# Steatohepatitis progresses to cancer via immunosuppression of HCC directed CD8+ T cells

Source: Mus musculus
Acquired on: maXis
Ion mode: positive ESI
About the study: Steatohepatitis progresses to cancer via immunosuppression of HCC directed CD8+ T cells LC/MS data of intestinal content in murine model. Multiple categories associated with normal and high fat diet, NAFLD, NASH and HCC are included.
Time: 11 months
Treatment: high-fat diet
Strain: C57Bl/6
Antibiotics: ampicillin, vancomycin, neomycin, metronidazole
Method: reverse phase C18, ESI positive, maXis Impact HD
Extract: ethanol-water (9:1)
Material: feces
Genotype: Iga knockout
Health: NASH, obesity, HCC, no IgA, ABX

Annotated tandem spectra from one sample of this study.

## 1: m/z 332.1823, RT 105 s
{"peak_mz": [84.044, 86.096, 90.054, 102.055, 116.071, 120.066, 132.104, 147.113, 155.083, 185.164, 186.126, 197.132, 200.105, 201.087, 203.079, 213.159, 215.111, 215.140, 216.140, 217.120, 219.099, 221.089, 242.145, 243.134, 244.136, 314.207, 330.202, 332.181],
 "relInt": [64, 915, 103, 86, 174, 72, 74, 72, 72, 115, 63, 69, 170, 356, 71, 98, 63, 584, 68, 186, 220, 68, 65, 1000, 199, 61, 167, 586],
 "label": ["C4H6NO+", "C5H12N+", "C3H8NO2+", "C4H8NO2+", "C5H10NO2+", "C4H10NO3+", "", "C6H15N2O2+", "", "C10H21N2O+", "C13H16N+", "", "", "C8H13N2O4+", "", "C11H21N2O2+", "", "C10H19N2O3+", "", "C9H17N2O4+", "C8H15N2O5+", "", "", "C11H19N2O4+ (loss of C3H7NO2)", "", "", "", "C14H26N3O6+ (precursor)"]}
Best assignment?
Likely formula C14H25N3O6 ([M+H]+, ion C14H26N3O6+).

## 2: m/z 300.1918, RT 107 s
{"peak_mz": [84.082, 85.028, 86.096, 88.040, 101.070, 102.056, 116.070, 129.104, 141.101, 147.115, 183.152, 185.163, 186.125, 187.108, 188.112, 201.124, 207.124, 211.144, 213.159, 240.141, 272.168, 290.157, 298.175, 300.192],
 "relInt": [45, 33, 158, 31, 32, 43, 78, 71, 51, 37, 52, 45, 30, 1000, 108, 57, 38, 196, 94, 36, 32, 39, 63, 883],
 "label": ["C5H10N+", "", "C5H12N+", "", "", "C4H8NO2+", "C5H10NO2+", "", "C7H13N2O+", "", "", "", "", "C8H15N2O3+", "", "C9H17N2O3+ (loss of C5H9NO)", "", "C11H19N2O2+ (loss of C3H7NO2)", "C11H21N2O2+ (loss of C3H5NO2)", "", "", "", "", "C14H26N3O4+ (precursor)"]}
What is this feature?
Likely formula C14H25N3O4 ([M+H]+, ion C14H26N3O4+).
Chance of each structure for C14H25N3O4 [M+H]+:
  Ile-Pro-Ala, CCC(C)C(N)C(=O)N1CCCC1C(=O)NC(C)C(=O)O, p=0.14
  Leu-Pro-Ala, CC(C)CC(N)C(=O)N1CCCC1C(=O)NC(C)C(=O)O, p=0.10
  none of these, p=0.76

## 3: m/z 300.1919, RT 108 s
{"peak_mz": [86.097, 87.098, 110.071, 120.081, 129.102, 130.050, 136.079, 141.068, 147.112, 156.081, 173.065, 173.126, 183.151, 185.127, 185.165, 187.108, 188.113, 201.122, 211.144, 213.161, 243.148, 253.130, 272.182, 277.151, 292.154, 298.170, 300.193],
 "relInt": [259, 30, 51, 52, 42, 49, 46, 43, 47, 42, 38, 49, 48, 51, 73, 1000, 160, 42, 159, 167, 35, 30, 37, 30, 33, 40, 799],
 "label": ["C5H12N+", "", "C5H8N3+", "C8H10N+", "C6H13N2O+", "C5H8NO3+", "", "", "C6H15N2O2+", "C11H10N+", "", "", "C10H19N2O+", "C9H17N2O2+", "C10H21N2O+", "C8H15N2O3+", "", "C9H17N2O3+ (loss of C5H9NO)", "C11H19N2O2+ (loss of C3H7NO2)", "C11H21N2O2+ (loss of C3H5NO2)", "", "", "", "", "", "", "C14H26N3O4+ (precursor)"]}
What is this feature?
Likely formula C14H25N3O4 ([M+H]+, ion C14H26N3O4+).
Chance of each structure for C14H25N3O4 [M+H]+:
  Ile-Pro-Ala, CCC(C)C(N)C(=O)N1CCCC1C(=O)NC(C)C(=O)O, p=0.14
  Leu-Pro-Ala, CC(C)CC(N)C(=O)N1CCCC1C(=O)NC(C)C(=O)O, p=0.10
  none of these, p=0.76

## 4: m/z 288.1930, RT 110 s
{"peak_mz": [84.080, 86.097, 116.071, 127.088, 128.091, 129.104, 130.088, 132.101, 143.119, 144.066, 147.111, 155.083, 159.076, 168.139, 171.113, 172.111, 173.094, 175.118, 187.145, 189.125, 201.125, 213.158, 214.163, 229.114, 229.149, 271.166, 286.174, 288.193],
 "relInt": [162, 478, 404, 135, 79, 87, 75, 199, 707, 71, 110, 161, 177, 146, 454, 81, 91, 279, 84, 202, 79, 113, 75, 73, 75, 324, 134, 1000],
 "label": ["C5H10N+", "C5H12N+", "C5H10NO2+", "C6H11N2O+", "", "", "C6H12NO2+", "C6H14NO2+", "C7H15N2O+", "C6H10NO3+", "", "", "C6H11N2O3+", "C10H18NO+", "C8H15N2O2+", "", "", "", "C9H19N2O2+", "C8H17N2O3+ (loss of C5H9NO)", "C9H17N2O3+ (loss of C4H9NO)", "", "", "", "", "C13H23N2O4+ (loss of NH3)", "", "C13H26N3O4+ (precursor)"]}
Which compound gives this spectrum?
Likely formula C13H25N3O4 ([M+H]+, ion C13H26N3O4+).
Chance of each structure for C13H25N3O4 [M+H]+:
  Gly-Leu-Val, CC(C)CC(NC(=O)CN)C(=O)NC(C(=O)O)C(C)C, p=0.06
  Gly-Ile-Val, CCC(C)C(NC(=O)CN)C(=O)NC(C(=O)O)C(C)C, p=0.04
  none of these, p=0.90

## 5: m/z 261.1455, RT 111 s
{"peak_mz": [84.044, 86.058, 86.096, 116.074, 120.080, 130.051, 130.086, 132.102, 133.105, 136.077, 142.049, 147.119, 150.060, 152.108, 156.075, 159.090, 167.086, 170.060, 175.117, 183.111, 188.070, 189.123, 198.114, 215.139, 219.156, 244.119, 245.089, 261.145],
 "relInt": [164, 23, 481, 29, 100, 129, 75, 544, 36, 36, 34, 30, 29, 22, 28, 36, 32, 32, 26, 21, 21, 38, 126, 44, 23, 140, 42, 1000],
 "label": ["C4H6NO+", "", "C5H12N+", "", "", "C5H8NO3+", "", "C6H14NO2+", "", "", "C6H8NO3+", "", "", "C9H14NO+", "", "", "", "", "", "", "", "", "C10H16NO3+ (loss of CH5NO2)", "", "", "C11H18NO5+ (loss of NH3)", "", "C11H21N2O5+ (precursor)"]}
What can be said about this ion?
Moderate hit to gamma-Glutamylleucine, CC(C)CC(NC(=O)CCC(N)C(=O)O)C(=O)O; C11H20N2O5 as [M+H]+. The formula is firmer than the structure. (Organic acids and derivatives > Carboxylic acids and derivatives)

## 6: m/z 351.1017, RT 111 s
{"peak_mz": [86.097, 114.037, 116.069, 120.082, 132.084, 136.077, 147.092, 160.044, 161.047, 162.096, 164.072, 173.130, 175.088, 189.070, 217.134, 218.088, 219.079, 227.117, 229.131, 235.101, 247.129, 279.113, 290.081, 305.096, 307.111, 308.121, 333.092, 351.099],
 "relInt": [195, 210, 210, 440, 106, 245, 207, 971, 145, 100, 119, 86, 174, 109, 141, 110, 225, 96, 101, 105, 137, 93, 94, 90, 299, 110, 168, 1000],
 "label": ["C5H12N+", "C5H8NS+", "", "C8H10N+", "C6H14NS+", "C8H10NO+", "C9H11N2+", "C6H10NO2S+", "", "", "C9H10NO2+", "", "C10H11N2O+", "", "C13H17N2O+", "", "C8H15N2O3S+", "C14H15N2O+", "", "", "", "", "", "C15H17N2O3S+ (loss of CH2O2)", "C15H19N2O3S+ (loss of CO2)", "", "C16H17N2O4S+ (loss of H2O)", "C16H19N2O5S+ (precursor)"]}
Which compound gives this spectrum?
Likely formula C16H18N2O5S ([M+H]+, ion C16H19N2O5S+).
Chance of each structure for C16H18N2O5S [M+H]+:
  CC1(C)SC2C(NC(=O)C(O)c3ccccc3)C(=O)N2C1C(=O)O, p=0.10
  none of these, p=0.90

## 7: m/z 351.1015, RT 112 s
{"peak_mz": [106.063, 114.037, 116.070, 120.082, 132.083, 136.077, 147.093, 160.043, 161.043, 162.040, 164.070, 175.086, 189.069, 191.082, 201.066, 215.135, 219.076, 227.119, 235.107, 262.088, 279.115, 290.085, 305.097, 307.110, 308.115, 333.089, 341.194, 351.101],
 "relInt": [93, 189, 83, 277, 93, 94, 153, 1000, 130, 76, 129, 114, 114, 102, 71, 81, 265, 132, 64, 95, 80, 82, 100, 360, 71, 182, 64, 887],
 "label": ["", "C5H8NS+", "C5H10NO2+", "C8H10N+", "", "C8H10NO+", "C9H11N2+", "C6H10NO2S+", "", "C5H8NO5+", "C9H10NO2+", "C10H11N2O+", "", "C10H11N2O2+", "C11H9N2O2+", "", "C11H11N2O3+", "C14H15N2O+", "C12H15N2O3+", "C14H16NO2S+ (loss of C2H3NO3)", "C14H19N2O2S+ (loss of C2O3)", "C15H16NO3S+ (loss of CH3NO2)", "C15H17N2O3S+ (loss of CH2O2)", "C15H19N2O3S+ (loss of CO2)", "", "C16H17N2O4S+ (loss of H2O)", "", "C16H19N2O5S+ (precursor)"]}
Best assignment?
Likely formula C16H18N2O5S ([M+H]+, ion C16H19N2O5S+).
Chance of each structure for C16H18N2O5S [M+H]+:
  CC1(C)SC2C(NC(=O)C(O)c3ccccc3)C(=O)N2C1C(=O)O, p=0.10
  none of these, p=0.90

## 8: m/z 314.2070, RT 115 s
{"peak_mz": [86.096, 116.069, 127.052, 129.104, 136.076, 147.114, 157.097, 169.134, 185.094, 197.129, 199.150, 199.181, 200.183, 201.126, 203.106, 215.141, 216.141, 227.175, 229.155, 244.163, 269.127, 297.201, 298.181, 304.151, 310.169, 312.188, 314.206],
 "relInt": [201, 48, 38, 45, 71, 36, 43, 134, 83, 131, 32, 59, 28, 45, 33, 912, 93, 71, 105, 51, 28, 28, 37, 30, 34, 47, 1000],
 "label": ["C5H12N+", "", "", "", "C8H10NO+", "", "C7H13N2O2+", "C9H17N2O+", "C8H13N2O3+", "C10H17N2O2+", "", "C11H23N2O+", "", "", "", "C10H19N2O3+ (loss of C5H9NO)", "", "C12H23N2O2+ (loss of C3H5NO2)", "C11H21N2O3+ (loss of C4H7NO)", "", "", "", "", "", "", "", "C15H28N3O4+ (precursor)"]}
Best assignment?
Likely formula C15H27N3O4 ([M+H]+, ion C15H28N3O4+).

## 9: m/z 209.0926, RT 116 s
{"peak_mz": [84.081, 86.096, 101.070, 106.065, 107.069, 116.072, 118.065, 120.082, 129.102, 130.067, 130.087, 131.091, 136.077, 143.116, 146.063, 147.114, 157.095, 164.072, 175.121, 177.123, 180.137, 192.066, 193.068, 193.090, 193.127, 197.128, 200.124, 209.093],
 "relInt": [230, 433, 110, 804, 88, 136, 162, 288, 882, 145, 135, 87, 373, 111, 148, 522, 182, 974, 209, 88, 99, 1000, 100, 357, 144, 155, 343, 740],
 "label": ["C5H10N+", "", "C4H9N2O+", "C7H8N+", "", "C5H10NO2+ (loss of C5H3NO)", "C8H8N+ (loss of C2H5NO3)", "C8H10N+ (loss of C2H3NO3)", "", "", "", "", "C8H10NO+ (loss of C2H3NO2)", "", "", "", "", "C9H10NO2+ (loss of CH3NO)", "", "", "", "C10H10NO3+ (loss of NH3)", "", "", "", "", "", "C10H13N2O3+ (precursor)"]}
Which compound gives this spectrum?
The ion is C10H13N2O3+.
Chance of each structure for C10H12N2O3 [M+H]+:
  2-[[(2S)-2-amino-2-phenylacetyl]amino]acetic acid, NC(C(=O)NCC(=O)O)c1ccccc1, p=0.13
  none of these, p=0.87

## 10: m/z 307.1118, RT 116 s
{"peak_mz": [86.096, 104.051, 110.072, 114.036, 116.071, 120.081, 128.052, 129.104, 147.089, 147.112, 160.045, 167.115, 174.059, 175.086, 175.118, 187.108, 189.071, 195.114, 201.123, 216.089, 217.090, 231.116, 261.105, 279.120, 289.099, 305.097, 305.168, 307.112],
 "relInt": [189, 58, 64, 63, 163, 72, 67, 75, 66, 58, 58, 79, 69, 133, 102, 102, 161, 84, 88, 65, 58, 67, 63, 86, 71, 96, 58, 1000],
 "label": ["C5H12N+", "C7H6N+", "", "C5H8NS+", "C5H10NO2+", "C8H10N+", "C6H10NS+", "", "", "", "", "", "C7H12NO2S+", "C10H11N2O+", "", "C8H15N2O3+", "C7H13N2O2S+", "C10H15N2O2+", "", "", "", "", "C14H17N2OS+ (loss of CH2O2)", "", "C15H17N2O2S+ (loss of H2O)", "", "", "C15H19N2O3S+ (precursor)"]}
Identity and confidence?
Tentative composition C15H19N2O3S+. Another ion of the same compound would help confirm this.

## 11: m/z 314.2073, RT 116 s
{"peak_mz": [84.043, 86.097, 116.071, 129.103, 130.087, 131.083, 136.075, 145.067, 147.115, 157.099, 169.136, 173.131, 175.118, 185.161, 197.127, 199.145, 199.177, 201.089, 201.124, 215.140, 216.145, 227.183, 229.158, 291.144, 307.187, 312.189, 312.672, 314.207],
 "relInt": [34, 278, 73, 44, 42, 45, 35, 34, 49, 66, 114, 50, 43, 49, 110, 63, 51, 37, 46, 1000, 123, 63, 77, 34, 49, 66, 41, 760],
 "label": ["", "C5H12N+", "C5H10NO2+", "C6H13N2O+", "C6H12NO2+", "", "", "", "", "C7H13N2O2+", "", "", "", "", "C10H17N2O2+", "C10H19N2O2+", "", "", "C9H17N2O3+", "C10H19N2O3+ (loss of C5H9NO)", "", "", "", "", "", "", "", "C15H28N3O4+ (precursor)"]}
Which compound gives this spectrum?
Likely formula C15H27N3O4 ([M+H]+, ion C15H28N3O4+).

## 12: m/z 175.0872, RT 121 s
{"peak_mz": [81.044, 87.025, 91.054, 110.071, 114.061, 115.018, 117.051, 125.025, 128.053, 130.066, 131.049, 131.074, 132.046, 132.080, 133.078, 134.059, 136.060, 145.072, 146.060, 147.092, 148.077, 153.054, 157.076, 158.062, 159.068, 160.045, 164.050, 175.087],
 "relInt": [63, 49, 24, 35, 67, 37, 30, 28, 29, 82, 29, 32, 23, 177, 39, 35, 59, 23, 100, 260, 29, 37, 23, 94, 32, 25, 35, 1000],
 "label": ["C4H5N2+ (loss of C6H6O)", "", "C7H7+ (loss of C3H4N2O)", "", "", "", "", "", "", "C9H8N+ (loss of CH3NO)", "C9H7O+ (loss of CH4N2)", "", "", "C9H10N+ (loss of HNCO)", "", "C8H8NO+ (loss of C2H3N)", "", "", "C9H8NO+ (loss of CH3N)", "C9H11N2+ (loss of CO)", "C9H10NO+ (loss of HCN)", "", "C10H9N2+ (loss of H2O)", "C10H8NO+ (loss of NH3)", "", "", "", "C10H11N2O+ (precursor)"]}
Identity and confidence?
The ion is C10H11N2O+.

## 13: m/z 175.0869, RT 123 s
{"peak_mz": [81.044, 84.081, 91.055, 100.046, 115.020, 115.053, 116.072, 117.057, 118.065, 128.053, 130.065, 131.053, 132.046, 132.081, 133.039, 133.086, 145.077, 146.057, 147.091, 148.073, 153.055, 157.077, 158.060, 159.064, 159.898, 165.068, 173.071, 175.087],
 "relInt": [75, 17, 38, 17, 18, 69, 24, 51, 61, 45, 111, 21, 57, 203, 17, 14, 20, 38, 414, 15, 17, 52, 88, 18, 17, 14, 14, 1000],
 "label": ["C4H5N2+ (loss of C6H6O)", "", "C7H7+ (loss of C3H4N2O)", "", "", "C9H7+ (loss of CH4N2O)", "", "", "C8H8N+ (loss of C2H3NO)", "", "C9H8N+ (loss of CH3NO)", "", "C8H6NO+ (loss of C2H5N)", "C9H10N+ (loss of HNCO)", "C7H5N2O+ (loss of C3H6)", "", "C9H9N2+ (loss of CH2O)", "", "C9H11N2+ (loss of CO)", "", "", "C10H9N2+ (loss of H2O)", "C10H8NO+ (loss of NH3)", "", "", "", "", "C10H11N2O+ (precursor)"]}
What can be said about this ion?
The ion is C10H11N2O+.

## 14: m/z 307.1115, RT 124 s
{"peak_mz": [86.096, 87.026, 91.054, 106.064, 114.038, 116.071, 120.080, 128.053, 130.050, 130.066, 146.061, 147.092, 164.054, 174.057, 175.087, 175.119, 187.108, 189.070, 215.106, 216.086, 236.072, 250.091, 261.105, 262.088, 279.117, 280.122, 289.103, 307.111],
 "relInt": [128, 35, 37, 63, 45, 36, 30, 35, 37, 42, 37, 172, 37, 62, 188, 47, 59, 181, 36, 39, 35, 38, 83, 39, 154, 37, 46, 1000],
 "label": ["C5H12N+", "C4H7S+", "C7H7+", "C7H8N+", "C5H8NS+", "C5H10NO2+", "C8H10N+", "C6H10NS+", "C5H8NO3+", "C9H8N+", "C9H8NO+", "C9H11N2+", "C9H10NS+", "C7H12NO2S+", "C10H11N2O+", "", "C8H15N2O3+", "C7H13N2O2S+", "C14H15O2+ (loss of CH4N2OS)", "C13H14NS+ (loss of C2H5NO3)", "C12H14NO2S+ (loss of C3H5NO)", "C13H16NO2S+ (loss of C2H3NO)", "C14H17N2OS+ (loss of CH2O2)", "C14H16NO2S+ (loss of CH3NO)", "C14H19N2O2S+ (loss of CO)", "", "C15H17N2O2S+ (loss of H2O)", "C15H19N2O3S+ (precursor)"]}
Which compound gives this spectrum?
Likely formula C15H18N2O3S ([M+H]+, ion C15H19N2O3S+).

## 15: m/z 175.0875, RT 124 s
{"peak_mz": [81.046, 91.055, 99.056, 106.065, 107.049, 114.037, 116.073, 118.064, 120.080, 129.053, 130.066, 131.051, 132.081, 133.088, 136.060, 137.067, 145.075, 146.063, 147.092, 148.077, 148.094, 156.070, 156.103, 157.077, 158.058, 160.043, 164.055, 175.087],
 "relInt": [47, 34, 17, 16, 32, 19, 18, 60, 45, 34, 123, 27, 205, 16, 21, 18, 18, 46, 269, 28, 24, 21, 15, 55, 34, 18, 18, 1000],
 "label": ["C4H5N2+ (loss of C6H6O)", "C7H7+ (loss of C3H4N2O)", "C4H7N2O+ (loss of C6H4)", "C7H8N+ (loss of C3H3NO)", "C7H7O+ (loss of C3H4N2)", "", "", "C8H8N+ (loss of C2H3NO)", "C8H10N+ (loss of C2HNO)", "", "C9H8N+ (loss of CH3NO)", "C9H7O+ (loss of CH4N2)", "C9H10N+ (loss of HNCO)", "", "", "", "C9H9N2+ (loss of CH2O)", "", "C9H11N2+ (loss of CO)", "C9H10NO+ (loss of HCN)", "", "", "", "C10H9N2+ (loss of H2O)", "", "", "", "C10H11N2O+ (precursor)"]}
What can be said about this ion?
The ion is C10H11N2O+.

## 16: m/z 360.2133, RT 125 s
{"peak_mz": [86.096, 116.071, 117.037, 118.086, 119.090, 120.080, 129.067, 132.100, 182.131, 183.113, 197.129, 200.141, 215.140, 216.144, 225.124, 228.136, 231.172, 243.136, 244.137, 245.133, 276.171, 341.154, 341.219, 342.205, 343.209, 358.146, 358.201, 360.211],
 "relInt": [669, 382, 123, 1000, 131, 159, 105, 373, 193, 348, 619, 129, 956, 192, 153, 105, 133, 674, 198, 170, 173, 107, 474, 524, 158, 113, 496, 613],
 "label": ["C5H12N+", "C5H10NO2+", "", "C5H12NO2+", "", "C8H10N+", "C5H9N2O2+", "", "", "C9H15N2O2+", "C10H17N2O2+", "", "C10H19N2O3+", "", "C11H17N2O3+", "", "C11H23N2O3+", "C11H19N2O4+", "", "", "C15H22N3O2+ (loss of CH8O4)", "", "", "C16H28N3O5+ (loss of H2O)", "", "", "", "C16H30N3O6+ (precursor)"]}
Which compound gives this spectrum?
Likely formula C16H29N3O6 ([M+H]+, ion C16H30N3O6+).
Chance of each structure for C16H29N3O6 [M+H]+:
  Glu-Leu-Val, CC(C)CC(NC(=O)C(N)CCC(=O)O)C(=O)NC(C(=O)O)C(C)C, p=0.07
  Glu-Ile-Val, CCC(C)C(NC(=O)C(N)CCC(=O)O)C(=O)NC(C(=O)O)C(C)C, p=0.06
  none of these, p=0.87

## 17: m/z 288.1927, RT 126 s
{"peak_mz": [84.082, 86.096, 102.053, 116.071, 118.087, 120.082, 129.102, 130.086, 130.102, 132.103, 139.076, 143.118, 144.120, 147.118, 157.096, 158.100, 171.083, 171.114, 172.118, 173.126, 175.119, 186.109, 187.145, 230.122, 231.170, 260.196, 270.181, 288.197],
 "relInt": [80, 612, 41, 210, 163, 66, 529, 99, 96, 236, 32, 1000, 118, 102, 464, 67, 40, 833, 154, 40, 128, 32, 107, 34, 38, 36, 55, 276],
 "label": ["C5H10N+", "C5H12N+", "", "C5H10NO2+", "C5H12NO2+", "C8H10N+", "C6H13N2O+", "C6H12NO2+", "", "C6H14NO2+", "", "C7H15N2O+", "", "C11H15+", "C7H13N2O2+", "", "", "C8H15N2O2+", "", "", "", "", "C9H19N2O2+", "", "", "", "C13H24N3O3+ (loss of H2O)", ""]}
What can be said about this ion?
Likely formula C13H25N3O4 ([M+H]+, ion C13H26N3O4+).
Chance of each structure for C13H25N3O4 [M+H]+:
  Gly-Ile-Val, CCC(C)C(NC(=O)CN)C(=O)NC(C(=O)O)C(C)C, p=0.17
  Gly-Leu-Val, CC(C)CC(NC(=O)CN)C(=O)NC(C(=O)O)C(C)C, p=0.09
  Gly-Val-Ile, CCC(C)C(NC(=O)C(NC(=O)CN)C(C)C)C(=O)O, p=0.03
  none of these, p=0.71

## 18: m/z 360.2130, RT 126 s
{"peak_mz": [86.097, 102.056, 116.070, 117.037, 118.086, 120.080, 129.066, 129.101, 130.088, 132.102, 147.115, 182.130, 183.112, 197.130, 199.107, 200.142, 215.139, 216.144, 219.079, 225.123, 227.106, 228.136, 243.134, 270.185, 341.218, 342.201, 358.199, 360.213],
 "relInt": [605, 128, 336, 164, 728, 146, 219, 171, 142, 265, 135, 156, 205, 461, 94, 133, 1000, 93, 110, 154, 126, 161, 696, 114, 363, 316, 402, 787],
 "label": ["C5H12N+", "C4H8NO2+", "C5H10NO2+", "", "C5H12NO2+", "C8H10N+", "C5H9N2O2+", "C6H13N2O+", "C6H12NO2+", "C6H14NO2+", "", "", "C9H15N2O2+", "C10H17N2O2+", "C9H15N2O3+", "C14H18N+", "C10H19N2O3+", "", "", "C11H17N2O3+", "C15H15O2+", "C10H18N3O3+", "C11H19N2O4+", "", "", "C16H28N3O5+ (loss of H2O)", "", "C16H30N3O6+ (precursor)"]}
What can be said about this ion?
Likely formula C16H29N3O6 ([M+H]+, ion C16H30N3O6+).
Chance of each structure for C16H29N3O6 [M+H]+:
  Glu-Leu-Val, CC(C)CC(NC(=O)C(N)CCC(=O)O)C(=O)NC(C(=O)O)C(C)C, p=0.07
  Glu-Ile-Val, CCC(C)C(NC(=O)C(N)CCC(=O)O)C(=O)NC(C(=O)O)C(C)C, p=0.06
  none of these, p=0.87

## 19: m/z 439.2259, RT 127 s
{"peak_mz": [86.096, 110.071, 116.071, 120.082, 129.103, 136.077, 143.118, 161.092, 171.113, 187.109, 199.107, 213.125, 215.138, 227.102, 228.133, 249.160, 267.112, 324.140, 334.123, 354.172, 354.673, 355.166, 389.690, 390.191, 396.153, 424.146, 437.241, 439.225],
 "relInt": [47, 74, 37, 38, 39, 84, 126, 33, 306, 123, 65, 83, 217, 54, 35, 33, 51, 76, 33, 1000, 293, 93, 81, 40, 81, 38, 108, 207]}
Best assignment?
No annotation.

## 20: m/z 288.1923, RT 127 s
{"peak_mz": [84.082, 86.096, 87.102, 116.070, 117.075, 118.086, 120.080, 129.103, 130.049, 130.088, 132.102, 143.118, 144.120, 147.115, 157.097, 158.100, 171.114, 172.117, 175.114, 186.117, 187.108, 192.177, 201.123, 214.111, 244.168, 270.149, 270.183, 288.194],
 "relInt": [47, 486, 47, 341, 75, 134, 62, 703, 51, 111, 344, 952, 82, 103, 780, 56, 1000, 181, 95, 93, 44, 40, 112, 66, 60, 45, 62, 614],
 "label": ["C5H10N+", "C5H12N+", "", "C5H10NO2+", "", "C5H12NO2+", "C8H10N+", "C6H13N2O+", "C5H8NO3+", "C6H12NO2+", "C6H14NO2+", "C7H15N2O+", "", "", "C7H13N2O2+", "", "C8H15N2O2+", "", "", "", "C8H15N2O3+", "", "C9H17N2O3+ (loss of C4H9NO)", "", "", "", "C13H24N3O3+ (loss of H2O)", "C13H26N3O4+ (precursor)"]}
Annotation?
Likely formula C13H25N3O4 ([M+H]+, ion C13H26N3O4+).
Chance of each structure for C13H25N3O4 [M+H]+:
  Gly-Val-Leu, CC(C)CC(NC(=O)C(NC(=O)CN)C(C)C)C(=O)O, p=0.16
  Gly-Leu-Val, CC(C)CC(NC(=O)CN)C(=O)NC(C(=O)O)C(C)C, p=0.11
  Gly-Val-Ile, CCC(C)C(NC(=O)C(NC(=O)CN)C(C)C)C(=O)O, p=0.09
  Gly-Ile-Val, CCC(C)C(NC(=O)CN)C(=O)NC(C(=O)O)C(C)C, p=0.07
  none of these, p=0.57
